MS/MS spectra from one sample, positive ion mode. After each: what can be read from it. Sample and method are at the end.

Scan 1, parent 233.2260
233.2259 100 C17H29+ (precursor)
107.0858 44 C8H11+ (loss of C9H18)
121.1010 36 C9H13+ (loss of C8H16)
149.1324 32 C11H17+ (loss of C6H12)
95.0859 32 C7H11+ (loss of C10H18)
93.0702 28 C7H9+ (loss of C10H20)
81.0704 28 C6H9+ (loss of C11H20)
109.1014 22 C8H13+ (loss of C9H16)
135.1170 20 C10H15+ (loss of C7H14)
177.1635 19 C13H21+ (loss of C4H8)
163.1480 14 C12H19+ (loss of C5H10)
79.0547 11 C6H7+ (loss of C11H22)
69.0704 10 C5H9+ (loss of C12H20)
83.0858 10 C6H11+ (loss of C11H18)
123.1167 10 C9H15+ (loss of C8H14)
67.0548 4 C5H7+ (loss of C12H22)
57.0706 4 C4H9+ (loss of C13H20)
97.1012 4 C7H13+ (loss of C10H16)
191.0037 3
137.1322 2 C10H17+ (loss of C7H12)
Annotation: Composition C17H29+; not identified further. RT = 18.9 min

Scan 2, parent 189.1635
189.1635 100 C14H21+ (precursor)
107.0857 24 C8H11+ (loss of C6H10)
133.1010 21 C10H13+ (loss of C4H8)
95.0859 20 C7H11+ (loss of C7H10)
81.0704 14 C6H9+ (loss of C8H12)
93.0703 12 C7H9+ (loss of C7H12)
147.1166 11 C11H15+ (loss of C3H6)
149.0230 10
119.0855 9 C9H11+ (loss of C5H10)
105.0702 8 C8H9+ (loss of C6H12)
109.1012 7 C8H13+ (loss of C6H8)
161.1321 7 C12H17+ (loss of C2H4)
91.0546 4 C7H7+ (loss of C7H14)
79.0547 4 C6H7+ (loss of C8H14)
121.1011 4 C9H13+ (loss of C5H8)
92.0222 4
67.0548 3 C5H7+ (loss of C9H14)
106.0653 2
93.0575 2
83.0858 2 C6H11+ (loss of C8H10)
Annotation: Composition C14H21+; not identified further. RT = 18.9 min

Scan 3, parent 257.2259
257.2258 100 C19H29+ (precursor)
147.1166 19 C11H15+ (loss of C8H14)
161.1322 19 C12H17+ (loss of C7H12)
95.0859 14 C7H11+ (loss of C12H18)
175.1479 13 C13H19+ (loss of C6H10)
135.1168 13 C10H15+ (loss of C9H14)
109.1014 11 C8H13+ (loss of C11H16)
81.0704 11 C6H9+ (loss of C13H20)
149.1323 10 C11H17+ (loss of C8H12)
121.1012 8 C9H13+ (loss of C10H16)
201.1634 7 C15H21+ (loss of C4H8)
107.0858 7 C8H11+ (loss of C11H18)
133.1010 6 C10H13+ (loss of C9H16)
217.0177 5
93.0702 5 C7H9+ (loss of C12H20)
105.0702 5 C8H9+ (loss of C11H20)
187.1478 4 C14H19+ (loss of C5H10)
119.0854 3 C9H11+ (loss of C10H18)
67.0549 3 C5H7+ (loss of C14H22)
123.1169 3 C9H15+ (loss of C10H14)
163.1480 3 C12H19+ (loss of C7H10)
91.0546 2 C7H7+ (loss of C12H22)
79.0548 2 C6H7+ (loss of C13H22)
215.1793 2 C16H23+ (loss of C3H6)
83.0860 2 C6H11+ (loss of C13H18)
173.1321 2 C13H17+ (loss of C6H12)
159.1167 2 C12H15+ (loss of C7H14)
145.1010 2 C11H13+ (loss of C8H16)
Annotation: Composition C19H29+; not identified further. Class: Steroids and steroid derivatives. RT = 19.0 min.
Possible structures (probability): Androstane-3,17-diol, CC12CCC3C(CCC4CC(O)CCC43C)C1CCC2O as [M+H-2H2O]+: 0.17; CC12CCCC1C1CC=C3CC(O)CCC3(C)C1CC2 as [M+H-H2O]+: 0.09; CC12CCCC=C1CCC1C2CCC2(C)C(O)CCC12 as [M+H-H2O]+: 0.09; something else: 0.65

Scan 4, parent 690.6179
369.3511 100
147.1166 27 C11H15+
161.1323 22 C12H17+
109.1014 18 C8H13+
95.0859 18 C7H11+
135.1167 17 C10H15+
81.0705 13 C6H9+
370.3541 12
175.1479 11 C13H19+
149.1324 9 C11H17+
107.0858 9 C8H11+
83.0861 8 C6H11+
121.1014 8 C9H13+
133.1010 7 C10H13+
123.1169 7 C9H15+
97.1015 7 C7H13+
71.0862 7 C5H11+
69.0705 6 C5H9+
119.0856 6 C9H11+
93.0703 6 C7H9+
215.1791 5 C16H23+
189.1638 5 C14H21+
105.0701 5 C8H9+
300.3251 5
243.2106 5 C18H27+
203.1795 5 C15H23+
67.0549 4 C5H7+
111.1168 4 C8H15+
Annotation: Lipid: CE 20:4 (C47H76O2, [M+NH4]+). RT = 19.0 min

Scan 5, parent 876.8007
577.5186 100 C37H69O4+
603.5337 73
95.0859 51 C7H11+
81.0705 46 C6H9+
69.0706 30 C5H9+
67.0549 30 C5H7+
83.0861 28 C6H11+
109.1014 27 C8H13+
71.0862 25 C5H11+
579.5328 24
575.5026 21
97.1016 21 C7H13+
578.5221 15
85.1016 15 C6H13+
121.1012 14 C9H13+
604.5380 13
93.0703 12 C7H9+
265.2520 11
123.1169 10 C9H15+
135.1170 10 C10H15+
79.0546 9 C6H7+
107.0857 8 C8H11+
111.1171 7 C8H15+
239.2355 6
149.1324 5 C11H17+
576.5043 5
580.5349 4
Annotation: Level 3: TG 52:2 | C55H102O6 | [M+NH4]+. Only the total of carbons and double bonds is known. RT = 19.0 min

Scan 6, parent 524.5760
524.5783 100 C35H74NO+ (precursor)
244.2633 28 C15H34NO+
328.3561 21
310.3460 21
71.0862 19 C5H11+
57.0707 15 C4H9+
312.3613 11
85.1018 10 C6H13+
58.0659 6 C3H8N+
69.0705 6 C5H9+
282.3172 5 C19H40N+
272.2963 5 C17H38NO+
73.0290 3
338.3769 2
356.3900 2 C23H50NO+ (loss of C12H24)
89.0603 2
272.2620 2
286.3090 2
83.0862 2 C6H11+
67.0548 1 C5H7+
477.9737 1
435.0191 1
424.8761 1
258.2353 1
391.1223 1
Annotation: Composition C35H74NO+; not identified further. RT = 19.0 min

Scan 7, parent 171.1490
171.1489 100 C9H19N2O+ (precursor)
89.0714 73 C3H9N2O+ (loss of C6H10)
72.0450 62 C3H6NO+ (loss of C6H13N)
111.0919 22 C6H11N2+ (loss of C3H8O)
83.0861 15 C6H11+ (loss of C3H8N2O)
70.0658 9 C4H8N+ (loss of C5H11NO)
92.0211 6
55.0549 4 C4H7+ (loss of C5H12N2O)
112.0952 3
112.1122 3 C7H14N+ (loss of C2H5NO)
Annotation: Likely formula C9H18N2O ([M+H]+, ion C9H19N2O+). RT = 19.0 min.
Possible structures for C9H18N2O [M+H]+ (probability): 3-Cyclohexyl-1,1-dimethylurea, CN(C)C(=O)NC1CCCCC1: 0.28; something else: 0.72

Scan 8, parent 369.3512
369.3511 100 C27H45+ (precursor)
161.1322 32 C12H17+
147.1166 32 C11H15+
95.0859 27 C7H11+
81.0704 27 C6H9+
109.1014 26 C8H13+
135.1167 20 C10H15+
149.1322 13 C11H17+
83.0860 13 C6H11+
175.1479 12 C13H19+ (loss of C14H26)
107.0858 11 C8H11+
121.1012 11 C9H13+
69.0705 10 C5H9+
119.0855 10 C9H11+
93.0703 10 C7H9+
133.1012 9 C10H13+
97.1016 9 C7H13+
123.1168 9 C9H15+
105.0702 9 C8H9+
215.1790 8 C16H23+ (loss of C11H22)
67.0549 8 C5H7+
189.1636 7 C14H21+ (loss of C13H24)
243.2106 6 C18H27+ (loss of C9H18)
163.1479 6 C12H19+
203.1792 5 C15H23+ (loss of C12H22)
201.1638 5 C15H21+ (loss of C12H24)
71.0862 5 C5H11+
257.2260 5
Annotation: Composition C27H45+; not identified further. Class: Steroids and steroid derivatives. May be an in-source fragment. RT = 19.0 min

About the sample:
Species: Homo sapiens
MS platform: Q-Exactive MS
Study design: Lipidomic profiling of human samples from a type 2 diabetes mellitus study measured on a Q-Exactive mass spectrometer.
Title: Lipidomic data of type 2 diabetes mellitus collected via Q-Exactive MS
